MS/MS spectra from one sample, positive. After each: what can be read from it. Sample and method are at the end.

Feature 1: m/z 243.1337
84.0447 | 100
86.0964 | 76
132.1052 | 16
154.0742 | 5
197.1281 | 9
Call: Ion formula C11H19N2O4+; adduct and structure open. (p = 1.00). It comes off at 2.9 min.
Annotated peaks: 84.0447: C4H6NO+ | 86.0964: C5H12N+ | 197.1281: C10H17N2O2+

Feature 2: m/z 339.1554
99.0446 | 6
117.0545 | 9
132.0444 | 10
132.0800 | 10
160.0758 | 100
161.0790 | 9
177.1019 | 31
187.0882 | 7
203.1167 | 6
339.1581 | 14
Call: C16H23N2O6+; most likely C16H22N2O6 as [M+H]+. No structure assigned. Likely class: Indoles and derivatives. (p = 0.92). It comes off at 0.6 min.
Annotated peaks: 99.0446: C5H7O2+ | 117.0545: C5H9O3+ | 132.0444: C8H6NO+ | 132.0800: C9H10N+ | 160.0758: C10H10NO+ | 177.1019: C10H13N2O+ | 339.1581: precursor
Ranked candidates for C16H22N2O6 [M+H]+: 0.12 Desoxyfructo-serotonin, O=C(CNCCc1c[nH]c2ccc(O)cc12)C(O)C(O)C(O)CO | 0.05 O=C(NCCc1c[nH]c2ccc(O)cc12)C(O)CC(O)C(O)CO (in silico) | 0.03 Oc1ccc2[nH]cc(CCNCC3(O)OCC(O)C(O)C3O)c2c1 | 0.80 something else

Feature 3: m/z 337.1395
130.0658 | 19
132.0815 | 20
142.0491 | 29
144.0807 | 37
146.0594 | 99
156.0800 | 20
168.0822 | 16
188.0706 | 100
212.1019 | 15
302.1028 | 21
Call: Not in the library, but it fragments like 1-beta-D-Glucopyranosyl-L-tryptophan (NC(Cc1cn(C2OC(CO)C(O)C(O)C2O)c2ccccc12)C(=O)O) offset by -30.0106 = -CH2O. So [M+H]+ of C16H20N2O6. Treat the relationship as a lead only. It comes off at 0.8 min.
Annotated peaks: 130.0658: C9H8N+ | 132.0815: C9H10N+ | 142.0491: C6H8NO3+ | 144.0807: C10H10N+ | 146.0594: C9H8NO+ | 156.0800: C11H10N+ | 188.0706: C11H10NO2+ | 302.1028: C16H16NO5+

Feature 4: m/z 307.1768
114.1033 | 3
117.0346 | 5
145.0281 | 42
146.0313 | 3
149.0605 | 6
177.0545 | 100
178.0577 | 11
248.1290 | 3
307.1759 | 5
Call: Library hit: Feruloyl agmatine; C15H22N4O3; [M+H]+; COc1cc(C=CC(=O)NCCCCN=C(N)N)ccc1O. Belongs to Phenylpropanoids and polyketides / Cinnamic acids and derivatives. It comes off at 3.2 min.
Annotated peaks: 114.1033: C5H12N3+ | 145.0281: C9H5O2+ | 149.0605: C9H9O2+ | 177.0545: C10H9O3+ feruloyl acylium | 248.1290: C14H18NO3+ | 307.1759: precursor

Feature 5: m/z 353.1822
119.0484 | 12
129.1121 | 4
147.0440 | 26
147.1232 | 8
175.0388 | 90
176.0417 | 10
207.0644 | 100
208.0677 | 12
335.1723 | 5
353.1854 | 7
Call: C16H25N4O5+; most likely C16H24N4O5 as [M+H]+. No structure assigned. Likely class: Cinnamic acids and derivatives. (p = 0.99). It comes off at 2.9 min.
Annotated peaks: 119.0484: C8H7O+ | 147.0440: C9H7O2+ | 147.1232: C5H15N4O+ | 175.0388: C10H7O3+ | 207.0644: C11H11O4+ | 335.1723: C16H23N4O4+ | 353.1854: precursor
Ranked candidates for C16H24N4O5 [M+H]+: 0.15 COc1cc(C=CC(=O)NCCC(O)CN=C(N)N)cc(OC)c1O (in silico) | 0.03 COc1cc(C=CC(=O)NCC(O)CCN=C(N)N)cc(OC)c1O (in silico) | 0.82 something else

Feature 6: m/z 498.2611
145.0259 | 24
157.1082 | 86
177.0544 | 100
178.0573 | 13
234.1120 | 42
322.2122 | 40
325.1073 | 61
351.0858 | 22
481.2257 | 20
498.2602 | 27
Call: C27H36N3O6+; most likely C27H35N3O6 as [M+H]+. No structure assigned. (p = 0.94). It comes off at 4.0 min.
Annotated peaks: 177.0544: C10H9O3+ | 234.1120: C13H16NO3+ | 322.2122: C17H28N3O3+ | 325.1073: C19H17O5+ | 498.2602: precursor
Ranked candidates for C27H35N3O6 [M+H]+: 0.24 COc1cc(C=CC(=O)NCCCCN(CCCN)C(=O)C=Cc2ccc(O)c(OC)c2)ccc1O | 0.11 Di-feruloyl-spermidine, COc1cc(C=CC(=O)NCCCCNCCCNC(=O)C=Cc2ccc(O)c(OC)c2)ccc1O | 0.10 COc1cc(C=CC(=O)NCCCN(CCCCN)C(=O)C=Cc2ccc(O)c(OC)c2)ccc1O | 0.55 something else

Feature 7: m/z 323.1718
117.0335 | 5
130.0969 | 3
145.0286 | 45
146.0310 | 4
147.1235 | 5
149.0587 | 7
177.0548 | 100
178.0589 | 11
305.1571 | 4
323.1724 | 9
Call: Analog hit: Feruloyl agmatine | COc1cc(C=CC(=O)NCCCCN=C(N)N)ccc1O | [M+H]+ | delta +15.9949 | +O. Likely C15H22N4O4, observed as [M+H]+. Suggests an extra oxygen (hydroxylated or oxidized form). The formula is firmer than the structure. It comes off at 2.0 min.
Annotated peaks: 117.0335: C8H5O+ | 130.0969: C5H12N3O+ | 145.0286: C9H5O2+ | 147.1235: C5H15N4O+ | 177.0548: C10H9O3+ | 323.1724: precursor

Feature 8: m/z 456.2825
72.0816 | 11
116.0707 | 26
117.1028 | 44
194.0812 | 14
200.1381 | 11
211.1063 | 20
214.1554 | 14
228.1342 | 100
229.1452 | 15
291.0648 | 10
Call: C21H38N5O6+; most likely C21H37N5O6 as [M+H]+. No structure assigned. (p = 0.97). It comes off at 3.5 min.
Annotated peaks: 72.0816: C4H10N+ | 116.0707: C5H10NO2+ | 117.1028: C5H13N2O+ | 194.0812: C10H12NO3+ | 211.1063: C8H13N5O2+• | 214.1554: C10H20N3O2+ | 228.1342: C10H18N3O3+ | 229.1452: C13H17N4+
Ranked candidates for C21H37N5O6 [M+H]+: 0.08 CCC(C)C(NC(=O)C(CCC(N)=O)NC(=O)C(N)C(C)C)C(=O)N1CCCC1C(=O)O (in silico) | 0.05 CC(C)CC(NC(=O)C(CCC(N)=O)NC(=O)C(N)C(C)C)C(=O)N1CCCC1C(=O)O (in silico) | 0.87 something else

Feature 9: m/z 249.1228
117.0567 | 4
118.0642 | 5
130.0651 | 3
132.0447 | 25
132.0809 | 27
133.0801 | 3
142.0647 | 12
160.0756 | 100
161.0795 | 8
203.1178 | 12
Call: C13H17N2O3+; most likely C13H16N2O3 as [M+H]+. No structure assigned. Likely class: Indoles and derivatives. (p = 0.88). It comes off at 0.7 min.
Annotated peaks: 118.0642: C8H8N+ | 132.0447: C8H6NO+ | 132.0809: C9H10N+ | 142.0647: C10H8N+ | 160.0756: C10H10NO+ | 203.1178: C12H15N2O+
Ranked candidates for C13H16N2O3 [M+H]+: 0.13 CC(NCCc1c[nH]c2ccc(O)cc12)C(=O)O | 0.07 CC(O)C(=O)NCCc1c[nH]c2ccc(O)cc12 (in silico) | 0.80 something else

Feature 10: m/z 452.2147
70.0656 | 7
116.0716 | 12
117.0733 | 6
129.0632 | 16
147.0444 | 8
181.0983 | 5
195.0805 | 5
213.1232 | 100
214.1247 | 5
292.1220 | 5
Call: C20H30N5O7+; most likely C20H29N5O7 as [M+H]+. No structure assigned. Likely class: Polypeptides. (p = 0.97). It comes off at 1.0 min.
Annotated peaks: 70.0656: C4H8N+ | 147.0444: C9H7O2+ | 195.0805: C14H11O+ | 213.1232: C10H17N2O3+
Ranked candidates for C20H29N5O7 [M+H]+: 0.21 NC(=O)CCC(NC(=O)C1CCC(=O)N1)C(=O)N1CCCC1C(=O)N1CCCC1C(=O)O (in silico) | 0.79 something else

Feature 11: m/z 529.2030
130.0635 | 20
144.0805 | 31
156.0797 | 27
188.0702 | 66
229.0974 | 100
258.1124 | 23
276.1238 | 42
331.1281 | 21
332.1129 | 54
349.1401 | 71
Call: C23H33N2O12+; most likely C23H32N2O12 as [M+H]+. No structure assigned. (p = 0.99). It comes off at 0.6 min.
Annotated peaks: 144.0805: C10H10N+ | 156.0797: C11H10N+ | 188.0702: C11H10NO2+ | 229.0974: C13H13N2O2+ | 258.1124: C15H16NO3+ | 276.1238: C15H18NO4+ | 331.1281: C17H19N2O5+ | 332.1129: C17H18NO6+ | 349.1401: C17H21N2O6+

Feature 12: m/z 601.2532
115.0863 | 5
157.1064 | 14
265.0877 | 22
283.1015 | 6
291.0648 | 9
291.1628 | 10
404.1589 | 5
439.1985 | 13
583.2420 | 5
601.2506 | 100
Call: Formula C27H33FN8O7 ([M+H]+), rings plus double bonds: 15. No structure assigned. It comes off at 3.5 min.
Annotated peaks: 115.0863: C5H11N2O+ | 283.1015: C9H13N7O4+• | 583.2420: C27H32FN8O6+ | 601.2506: precursor

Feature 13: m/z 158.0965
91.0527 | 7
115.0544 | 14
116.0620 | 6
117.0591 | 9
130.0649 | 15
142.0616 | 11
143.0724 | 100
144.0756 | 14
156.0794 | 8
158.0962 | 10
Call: Ion formula C11H12N+; adduct and structure open. May be an in-source fragment. (p = 1.00). It comes off at 1.7 min.
Annotated peaks: 115.0544: C9H7+ | 130.0649: C9H8N+ | 143.0724: C10H9N+• | 158.0962: precursor

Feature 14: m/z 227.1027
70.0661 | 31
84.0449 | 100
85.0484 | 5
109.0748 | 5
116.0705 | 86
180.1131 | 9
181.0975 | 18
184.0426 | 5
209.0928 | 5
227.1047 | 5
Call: C10H14N2O4, seen as [M+H]+. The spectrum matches PyroGlu-Pro, O=C1CCC(C(=O)N2CCCC2C(=O)O)N1 (MSI level 2). It comes off at 0.5 min.
Annotated peaks: 84.0449: C4H6NO+ | 116.0705: C5H10NO2+ | 181.0975: C9H13N2O2+ | 209.0928: C10H13N2O3+ | 227.1047: precursor

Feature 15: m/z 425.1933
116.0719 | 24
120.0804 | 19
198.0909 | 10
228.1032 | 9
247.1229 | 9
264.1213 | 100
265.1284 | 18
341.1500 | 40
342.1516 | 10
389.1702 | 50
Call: C20H29N2O8+; most likely C20H28N2O8 as [M+H]+. No structure assigned. Likely class: Carboxylic acids and derivatives. (p = 0.98). It comes off at 3.1 min.
Annotated peaks: 120.0804: C8H10N+ | 198.0909: C13H12NO+ | 247.1229: C17H15N2+ | 265.1284: C11H21O7+ | 341.1500: C19H21N2O4+ | 389.1702: C20H25N2O6+
Ranked candidates for C20H28N2O8 [M+H]+: 0.19 O=C(CNC(Cc1ccccc1)C(=O)N1CCCC1C(=O)O)C(O)C(O)C(O)CO (in silico) | 0.04 O=C(O)C1CCCN1C(=O)C(Cc1ccccc1)NCC1(O)OC(CO)C(O)C1O (in silico) | 0.77 something else

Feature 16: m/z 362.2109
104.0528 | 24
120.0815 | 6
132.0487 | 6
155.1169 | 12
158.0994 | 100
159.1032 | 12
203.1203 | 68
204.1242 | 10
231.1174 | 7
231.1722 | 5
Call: C16H32N3O4S+; most likely C16H31N3O4S as [M+H]+. No structure assigned. (p = 0.98). It comes off at 3.6 min.
Annotated peaks: 104.0528: C4H10NS+ | 120.0815: C8H10N+ | 132.0487: C5H10NOS+ | 155.1169: C8H15N2O+ | 158.0994: C8H16NS+ | 203.1203: C9H19N2OS+

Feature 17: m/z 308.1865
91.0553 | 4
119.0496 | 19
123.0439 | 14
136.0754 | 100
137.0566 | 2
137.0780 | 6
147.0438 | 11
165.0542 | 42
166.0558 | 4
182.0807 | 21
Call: [M+H]+, C17H25NO4, CCCCCCCC(=O)NC(Cc1ccc(O)cc1)C(=O)O, Tyr-C8:0 [level 2]. It comes off at 5.3 min.
Annotated peaks: 119.0496: C8H7O+ | 123.0439: C7H7O2+ | 136.0754: C8H10NO+ tyrosine immonium | 147.0438: C9H7O2+ | 165.0542: C9H9O3+ | 182.0807: C9H12NO3+

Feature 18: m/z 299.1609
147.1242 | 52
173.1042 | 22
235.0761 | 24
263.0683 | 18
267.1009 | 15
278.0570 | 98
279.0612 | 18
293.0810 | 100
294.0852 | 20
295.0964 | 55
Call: Unassigned. It comes off at 3.4 min.

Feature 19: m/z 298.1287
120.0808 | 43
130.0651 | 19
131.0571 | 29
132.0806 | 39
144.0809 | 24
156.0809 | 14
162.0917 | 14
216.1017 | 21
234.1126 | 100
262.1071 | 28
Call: C14H20NO6+; most likely C14H19NO6 as [M+H]+. No structure assigned. Likely class: Carboxylic acids and derivatives. (p = 0.99). It comes off at 0.5 min.
Annotated peaks: 120.0808: C8H10N+ | 130.0651: C9H8N+ | 132.0806: C9H10N+ | 144.0809: C10H10N+ | 156.0809: C11H10N+ | 162.0917: C10H12NO+ | 216.1017: C13H14NO2+ | 234.1126: C13H16NO3+ | 262.1071: C14H16NO4+
Ranked candidates for C14H19NO6 [M+H]+: 0.28 O=C(O)C(Cc1ccccc1)NCC1(O)OCC(O)C1O | 0.05 O=CC(NC(Cc1ccccc1)C(=O)O)C(O)C(O)CO (in silico) | 0.03 O=C(O)C(Cc1ccccc1)N=CC(O)C(O)C(O)CO (in silico) | 0.64 something else

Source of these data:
Source given for the study: food metagenome
MS platform: maXis
Method: dilution 1x
Material: Pilsner beer
Data set: GFOP - subsets - Qemistree
MassIVE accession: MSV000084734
